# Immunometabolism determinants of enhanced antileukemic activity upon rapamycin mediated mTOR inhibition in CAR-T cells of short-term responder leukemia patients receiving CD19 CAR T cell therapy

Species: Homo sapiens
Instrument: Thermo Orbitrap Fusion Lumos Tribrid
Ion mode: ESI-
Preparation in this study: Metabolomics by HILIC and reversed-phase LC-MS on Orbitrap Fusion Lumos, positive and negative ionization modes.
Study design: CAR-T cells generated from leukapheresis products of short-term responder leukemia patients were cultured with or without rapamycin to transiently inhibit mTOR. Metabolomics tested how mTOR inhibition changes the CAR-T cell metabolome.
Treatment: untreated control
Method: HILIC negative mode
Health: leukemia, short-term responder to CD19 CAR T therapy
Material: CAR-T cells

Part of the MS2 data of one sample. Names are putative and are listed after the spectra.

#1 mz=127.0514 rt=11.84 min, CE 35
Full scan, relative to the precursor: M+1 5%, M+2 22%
{41.0029, 35}|{41.9982, 510} CNO- (C4H7NO lost)|{44.9979, 1000} CHO2- (C4H6N2 lost)|{59.0136, 520} C2H3O2- (C3H4N2 lost)|{67.0300, 25}|
{82.0296, 45} C4H4NO- (CH3NO lost)|{83.0500, 38}|{109.0404, 45} C5H5N2O- (H2O lost)|{127.0510, 126} C5H7N2O2- (precursor)
#2 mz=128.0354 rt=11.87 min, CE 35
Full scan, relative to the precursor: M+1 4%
{41.9982, 575} CNO- (C4H6O2 lost)|{44.9979, 380} CHO2- (C4H5NO lost)|{45.9933, 228}|{46.0013, 165}|{52.0730, 120}|
{54.9087, 132}|{59.0135, 151} C2H3O2- (C3H3NO lost)|{128.0349, 1000} C5H6NO3- (precursor)
#3 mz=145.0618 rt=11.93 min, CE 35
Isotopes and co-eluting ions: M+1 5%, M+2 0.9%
{41.9982, 1000} CNO- (C4H9NO2 lost)|{58.0295, 153} C2H4NO- (C3H5NO2 lost)|{74.0245, 201} C2H4NO2- glycinate|{82.0296, 53} C4H4NO- (CH5NO2 lost)|{84.0452, 206} C4H6NO- (CH3NO2 lost)|
{101.0718, 70} C4H9N2O- (CO2 lost)|{109.0405, 100} C5H5N2O- (2 H2O lost)|{127.0510, 315} C5H7N2O2- (H2O lost)|{128.0350, 99} C5H6NO3- (NH3 lost)|{145.0615, 143} C5H9N2O3- (precursor)

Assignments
1 (127.0514): Composition C5H7N2O2-; not identified further.
2 (128.0354): Composition C5H6NO3-; not identified further.
3 (145.0618): [M-H]- of Glutamine (C5H10N2O3); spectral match. OC(=O)C(N)CCC(=N)O. Class: Carboxylic acids and derivatives.
